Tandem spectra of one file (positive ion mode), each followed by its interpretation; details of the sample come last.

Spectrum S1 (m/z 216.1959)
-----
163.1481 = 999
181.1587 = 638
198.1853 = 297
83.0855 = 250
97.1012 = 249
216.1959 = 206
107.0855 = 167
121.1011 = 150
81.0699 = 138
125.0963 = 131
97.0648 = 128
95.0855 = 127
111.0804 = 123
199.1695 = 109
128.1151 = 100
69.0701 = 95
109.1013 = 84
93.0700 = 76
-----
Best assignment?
The ion is C12H26NO2+. RT 14.9 min.
Peak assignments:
69.0701 C5H9+
81.0699 C6H9+
83.0855 C6H11+
93.0700 C7H9+
95.0855 C7H11+
97.0648 C6H9O+
97.1012 C7H13+
107.0855 C8H11+
109.1013 C8H13+
111.0804 C7H11O+
121.1011 C9H13+
163.1481 C12H19+
181.1587 C12H21O+
198.1853 C12H24NO+
199.1695 C12H23O2+
216.1959 C12H26NO2+ (precursor)

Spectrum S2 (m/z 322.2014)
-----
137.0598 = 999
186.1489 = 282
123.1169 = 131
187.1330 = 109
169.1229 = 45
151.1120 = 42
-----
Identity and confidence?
The ion is C18H28NO4+. Class: Phenols. RT 15.4 min.
Peak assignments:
123.1169 C9H15+
137.0598 C8H9O2+
151.1120 C10H15O+
169.1229 C10H17O2+
186.1489 C10H20NO2+
187.1330 C10H19O3+

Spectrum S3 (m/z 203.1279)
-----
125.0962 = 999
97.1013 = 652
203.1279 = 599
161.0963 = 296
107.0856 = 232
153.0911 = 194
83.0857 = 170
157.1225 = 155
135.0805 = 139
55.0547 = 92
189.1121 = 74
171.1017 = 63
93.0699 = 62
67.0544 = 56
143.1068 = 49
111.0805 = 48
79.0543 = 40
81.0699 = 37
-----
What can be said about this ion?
The ion is C10H19O4+. RT 15.4 min.
Peak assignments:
55.0547 C4H7+
67.0544 C5H7+
83.0857 C6H11+
93.0699 C7H9+
97.1013 C7H13+
107.0856 C8H11+
111.0805 C7H11O+
125.0962 C8H13O+
135.0805 C9H11O+
143.1068 C8H15O2+
153.0911 C9H13O2+
157.1225 C9H17O2+
171.1017 C9H15O3+
189.1121 C9H17O4+
203.1279 C10H19O4+ (precursor)

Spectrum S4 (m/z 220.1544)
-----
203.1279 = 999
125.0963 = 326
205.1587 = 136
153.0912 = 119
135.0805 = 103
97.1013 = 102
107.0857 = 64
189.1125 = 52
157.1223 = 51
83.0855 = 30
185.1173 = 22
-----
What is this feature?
Likely formula C10H18O4 ([M+NH4]+, ion C10H22NO4+). RT 15.4 min.
Candidates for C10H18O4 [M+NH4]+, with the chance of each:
COC(=O)CCCCCCCC(=O)O: 0.23
Sebacic acid, O=C(O)CCCCCCCCC(=O)O: 0.21
none of these: 0.56
Peak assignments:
97.1013 C7H13+
107.0857 C8H11+
125.0963 C8H13O+
135.0805 C9H11O+
153.0912 C9H13O2+
157.1223 C9H17O2+
189.1125 C9H17O4+
203.1279 C10H19O4+

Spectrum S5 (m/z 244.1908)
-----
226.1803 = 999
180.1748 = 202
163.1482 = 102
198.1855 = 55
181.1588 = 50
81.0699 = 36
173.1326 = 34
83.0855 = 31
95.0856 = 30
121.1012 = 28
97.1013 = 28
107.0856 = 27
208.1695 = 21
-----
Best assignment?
Likely formula C13H25NO3 ([M+H]+, ion C13H26NO3+). Class: Fatty Acyls. RT 15.6 min.
Candidates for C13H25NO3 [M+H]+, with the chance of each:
13-amino-13-oxotridecanoic acid, NC(=O)CCCCCCCCCCCC(=O)O (in silico): 0.21
none of these: 0.79
Peak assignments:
163.1482 C12H19+
180.1748 C12H22N+
181.1588 C12H21O+
198.1855 C12H24NO+
226.1803 C13H24NO2+

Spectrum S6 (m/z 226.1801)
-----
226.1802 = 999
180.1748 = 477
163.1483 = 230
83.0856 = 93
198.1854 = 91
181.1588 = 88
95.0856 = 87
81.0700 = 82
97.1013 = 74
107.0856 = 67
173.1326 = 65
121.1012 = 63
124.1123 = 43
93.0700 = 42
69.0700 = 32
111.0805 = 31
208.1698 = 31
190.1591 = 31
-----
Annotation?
The ion is C13H24NO2+. Co-elutes with S5, which gives this ion as a fragment: possibly formed in the source. RT 15.6 min.
Peak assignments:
69.0700 C5H9+
81.0700 C6H9+
83.0856 C6H11+
93.0700 C7H9+
95.0856 C7H11+
97.1013 C7H13+
107.0856 C8H11+
111.0805 C7H11O+
121.1012 C9H13+
124.1123 C8H14N+
163.1483 C12H19+
173.1326 C13H17+
180.1748 C12H22N+
181.1588 C12H21O+
190.1591 C13H20N+
198.1854 C12H24NO+
208.1698 C13H22NO+
226.1802 C13H24NO2+ (precursor)

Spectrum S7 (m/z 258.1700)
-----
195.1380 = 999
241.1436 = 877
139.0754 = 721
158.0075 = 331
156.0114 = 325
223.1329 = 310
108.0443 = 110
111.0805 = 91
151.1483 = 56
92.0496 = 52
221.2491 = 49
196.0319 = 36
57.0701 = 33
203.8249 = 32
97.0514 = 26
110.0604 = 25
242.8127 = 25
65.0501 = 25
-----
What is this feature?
The ion is C13H24NO4+. RT 15.7 min.
Peak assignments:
111.0805 C7H11O+
139.0754 C8H11O2+
151.1483 C11H19+
195.1380 C12H19O2+
223.1329 C13H19O3+
241.1436 C13H21O4+

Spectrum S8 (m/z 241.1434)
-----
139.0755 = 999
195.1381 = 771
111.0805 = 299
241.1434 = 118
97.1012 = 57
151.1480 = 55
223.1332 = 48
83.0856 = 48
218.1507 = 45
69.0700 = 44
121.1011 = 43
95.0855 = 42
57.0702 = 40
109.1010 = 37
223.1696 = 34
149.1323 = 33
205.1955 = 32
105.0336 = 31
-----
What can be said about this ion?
The ion is C13H21O4+. May be an in-source fragment of S7. RT 15.7 min.
Peak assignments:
69.0700 C5H9+
83.0856 C6H11+
95.0855 C7H11+
97.1012 C7H13+
111.0805 C7H11O+
121.1011 C9H13+
139.0755 C8H11O2+
151.1480 C11H19+
195.1381 C12H19O2+
223.1332 C13H19O3+
241.1434 C13H21O4+ (precursor)

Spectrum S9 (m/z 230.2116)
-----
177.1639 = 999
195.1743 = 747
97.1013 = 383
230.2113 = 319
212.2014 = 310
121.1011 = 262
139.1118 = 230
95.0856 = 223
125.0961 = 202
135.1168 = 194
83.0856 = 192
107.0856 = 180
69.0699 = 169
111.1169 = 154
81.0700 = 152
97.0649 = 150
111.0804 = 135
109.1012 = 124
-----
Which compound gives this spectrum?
The ion is C13H28NO2+. RT 15.8 min.
Peak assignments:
69.0699 C5H9+
81.0700 C6H9+
83.0856 C6H11+
95.0856 C7H11+
97.0649 C6H9O+
97.1013 C7H13+
107.0856 C8H11+
109.1012 C8H13+
111.0804 C7H11O+
111.1169 C8H15+
121.1011 C9H13+
125.0961 C8H13O+
135.1168 C10H15+
177.1639 C13H21+
195.1743 C13H23O+
212.2014 C13H26NO+
230.2113 C13H28NO2+ (precursor)

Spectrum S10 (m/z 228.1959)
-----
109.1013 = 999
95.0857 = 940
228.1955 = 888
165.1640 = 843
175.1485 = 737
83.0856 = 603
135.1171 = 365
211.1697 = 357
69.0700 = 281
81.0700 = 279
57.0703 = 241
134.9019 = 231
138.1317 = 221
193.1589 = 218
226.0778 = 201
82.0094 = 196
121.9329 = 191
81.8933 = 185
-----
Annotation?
The ion is C13H26NO2+. RT 16.0 min.
Peak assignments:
57.0703 C4H9+
69.0700 C5H9+
81.0700 C6H9+
83.0856 C6H11+
95.0857 C7H11+
109.1013 C8H13+
135.1171 C10H15+
165.1640 C12H21+
175.1485 C13H19+
193.1589 C13H21O+
211.1697 C13H23O2+
228.1955 C13H26NO2+ (precursor)

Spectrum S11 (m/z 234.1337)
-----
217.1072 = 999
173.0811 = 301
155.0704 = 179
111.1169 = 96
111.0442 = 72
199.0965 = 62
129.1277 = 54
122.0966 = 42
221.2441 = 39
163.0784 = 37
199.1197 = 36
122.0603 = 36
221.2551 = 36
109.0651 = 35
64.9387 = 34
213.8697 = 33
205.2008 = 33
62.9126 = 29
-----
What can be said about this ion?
Lactone G (AA-DEG), O=C1CCCCC(=O)OCCOCCO1 or a close isomer (C10H16O5, [M+NH4]+). RT 16.3 min.
Candidates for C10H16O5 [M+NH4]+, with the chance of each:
Lactone G (AA-DEG), O=C1CCCCC(=O)OCCOCCO1: 0.44
none of these: 0.56
Peak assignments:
111.0442 C6H7O2+
111.1169 C8H15+
129.1277 C8H17O+
155.0704 C8H11O3+
173.0811 C8H13O4+
199.0965 C10H15O4+
217.1072 C10H17O5+

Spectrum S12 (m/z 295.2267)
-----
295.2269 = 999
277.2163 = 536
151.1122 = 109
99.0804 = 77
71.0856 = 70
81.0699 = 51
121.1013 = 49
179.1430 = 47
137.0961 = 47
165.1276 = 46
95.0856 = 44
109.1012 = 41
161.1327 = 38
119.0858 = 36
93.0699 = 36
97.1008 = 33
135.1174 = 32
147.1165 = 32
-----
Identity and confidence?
The ion is C18H31O3+. RT 16.7 min.
Peak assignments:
71.0856 C5H11+
81.0699 C6H9+
93.0699 C7H9+
95.0856 C7H11+
97.1008 C7H13+
99.0804 C6H11O+
109.1012 C8H13+
119.0858 C9H11+
121.1013 C9H13+
135.1174 C10H15+
137.0961 C9H13O+
147.1165 C11H15+
151.1122 C10H15O+
161.1327 C12H17+
165.1276 C11H17O+
179.1430 C12H19O+
277.2163 C18H29O2+
295.2269 C18H31O3+ (precursor)

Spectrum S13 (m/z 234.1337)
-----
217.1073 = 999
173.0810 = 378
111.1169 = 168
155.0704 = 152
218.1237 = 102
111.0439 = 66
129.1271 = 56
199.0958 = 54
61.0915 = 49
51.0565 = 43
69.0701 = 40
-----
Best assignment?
The ion is C10H20NO5+. RT 16.7 min.
Peak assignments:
69.0701 C5H9+
111.0439 C6H7O2+
111.1169 C8H15+
129.1271 C8H17O+
155.0704 C8H11O3+
173.0810 C8H13O4+
199.0958 C10H15O4+
217.1073 C10H17O5+

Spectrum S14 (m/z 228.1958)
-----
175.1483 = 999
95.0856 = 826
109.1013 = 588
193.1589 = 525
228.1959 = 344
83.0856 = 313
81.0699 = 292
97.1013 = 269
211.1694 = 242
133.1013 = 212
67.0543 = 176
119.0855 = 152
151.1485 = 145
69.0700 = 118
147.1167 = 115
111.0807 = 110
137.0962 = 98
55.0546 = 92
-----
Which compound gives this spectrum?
The ion is C13H26NO2+. RT 16.9 min.
Peak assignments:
55.0546 C4H7+
67.0543 C5H7+
69.0700 C5H9+
81.0699 C6H9+
83.0856 C6H11+
95.0856 C7H11+
97.1013 C7H13+
109.1013 C8H13+
111.0807 C7H11O+
119.0855 C9H11+
133.1013 C10H13+
147.1167 C11H15+
151.1485 C11H19+
175.1483 C13H19+
193.1589 C13H21O+
211.1694 C13H23O2+
228.1959 C13H26NO2+ (precursor)

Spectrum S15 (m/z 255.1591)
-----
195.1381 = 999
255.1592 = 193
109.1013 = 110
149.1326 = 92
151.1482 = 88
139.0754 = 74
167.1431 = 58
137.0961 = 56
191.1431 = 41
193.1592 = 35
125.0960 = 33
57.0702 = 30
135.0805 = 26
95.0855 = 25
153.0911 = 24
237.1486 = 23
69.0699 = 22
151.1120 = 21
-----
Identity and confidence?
The ion is C14H23O4+. RT 17.2 min.
Peak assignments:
109.1013 C8H13+
137.0961 C9H13O+
139.0754 C8H11O2+
149.1326 C11H17+
151.1482 C11H19+
167.1431 C11H19O+
191.1431 C13H19O+
195.1381 C12H19O2+
255.1592 C14H23O4+ (precursor)

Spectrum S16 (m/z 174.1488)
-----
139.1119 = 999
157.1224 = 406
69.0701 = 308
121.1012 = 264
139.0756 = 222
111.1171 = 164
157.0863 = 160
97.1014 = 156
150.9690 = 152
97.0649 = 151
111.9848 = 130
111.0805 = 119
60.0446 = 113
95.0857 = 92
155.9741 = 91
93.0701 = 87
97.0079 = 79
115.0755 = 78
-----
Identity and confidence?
Likely formula C9H16O2 ([M+NH4]+, ion C9H20NO2+). Class: Lactones. RT 17.5 min.
Candidates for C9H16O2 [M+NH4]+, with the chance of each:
-Nonanolactone, CCCCCC1CCC(=O)O1: 0.17
3-Methyl-4-octanolide, CCCCC1OC(=O)CC1C: 0.11
6-methyl-6-propyloxan-2-one, CCCC1(C)CCCC(=O)O1: 0.07
6,6-diethyloxan-2-one, CCC1(CC)CCCC(=O)O1: 0.06
4-methyl-4-pentyloxetan-2-one, CCCCCC1(C)CC(=O)O1: 0.04
none of these: 0.55
Peak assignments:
69.0701 C5H9+
93.0701 C7H9+
95.0857 C7H11+
97.0649 C6H9O+
97.1014 C7H13+
111.0805 C7H11O+
111.1171 C8H15+
115.0755 C6H11O2+
121.1012 C9H13+
139.1119 C9H15O+
157.1224 C9H17O2+

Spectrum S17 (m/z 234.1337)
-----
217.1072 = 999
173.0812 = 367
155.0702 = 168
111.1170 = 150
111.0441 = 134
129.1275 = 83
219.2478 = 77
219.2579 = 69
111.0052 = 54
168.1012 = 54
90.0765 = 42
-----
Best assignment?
Lactone G (AA-DEG), O=C1CCCCC(=O)OCCOCCO1 or a close isomer (C10H16O5, [M+NH4]+). RT 17.6 min.
Candidates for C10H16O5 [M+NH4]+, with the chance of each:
Lactone G (AA-DEG), O=C1CCCCC(=O)OCCOCCO1: 0.44
none of these: 0.56
Peak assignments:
111.0441 C6H7O2+
111.1170 C8H15+
129.1275 C8H17O+
155.0702 C8H11O3+
168.1012 C9H14NO2+
173.0812 C8H13O4+
217.1072 C10H17O5+

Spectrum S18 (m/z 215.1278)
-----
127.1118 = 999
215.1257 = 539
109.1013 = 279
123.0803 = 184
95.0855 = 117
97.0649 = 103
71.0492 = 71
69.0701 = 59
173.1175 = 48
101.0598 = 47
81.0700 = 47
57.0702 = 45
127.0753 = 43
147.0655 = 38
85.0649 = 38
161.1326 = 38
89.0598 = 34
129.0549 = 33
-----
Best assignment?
Unassigned. RT 17.7 min.

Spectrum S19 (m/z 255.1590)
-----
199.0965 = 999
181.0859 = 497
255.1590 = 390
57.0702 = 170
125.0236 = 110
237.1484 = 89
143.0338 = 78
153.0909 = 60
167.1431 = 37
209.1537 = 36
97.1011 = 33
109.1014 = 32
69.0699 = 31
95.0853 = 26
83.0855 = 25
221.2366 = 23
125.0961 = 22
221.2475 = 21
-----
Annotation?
Likely formula C14H22O4 ([M+H]+, ion C14H23O4+). RT 17.9 min.
Candidates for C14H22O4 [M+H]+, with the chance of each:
dibutyl hex-3-ynedioate, CCCCOC(=O)CC#CCC(=O)OCCCC: 0.06
dibutyl 2,3-dimethylidenebutanedioate, C=C(C(=C)C(=O)OCCCC)C(=O)OCCCC: 0.05
none of these: 0.89
Peak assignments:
57.0702 C4H9+
125.0236 C6H5O3+
143.0338 C6H7O4+
153.0909 C9H13O2+
181.0859 C10H13O3+
199.0965 C10H15O4+
237.1484 C14H21O3+
255.1590 C14H23O4+ (precursor)

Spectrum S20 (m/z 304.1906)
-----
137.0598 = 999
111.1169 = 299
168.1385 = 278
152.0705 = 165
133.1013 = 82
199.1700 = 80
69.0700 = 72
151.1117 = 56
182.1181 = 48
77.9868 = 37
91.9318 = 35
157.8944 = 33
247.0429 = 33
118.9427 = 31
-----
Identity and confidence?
The ion is C18H26NO3+. RT 18.0 min.
Peak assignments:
69.0700 C5H9+
111.1169 C8H15+
133.1013 C10H13+
137.0598 C8H9O2+
151.1117 C10H15O+
152.0705 C8H10NO2+
168.1385 C10H18NO+
182.1181 C10H16NO2+
199.1700 C12H23O2+

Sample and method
Method: laboratory 24
Run type: pooled QC
Project: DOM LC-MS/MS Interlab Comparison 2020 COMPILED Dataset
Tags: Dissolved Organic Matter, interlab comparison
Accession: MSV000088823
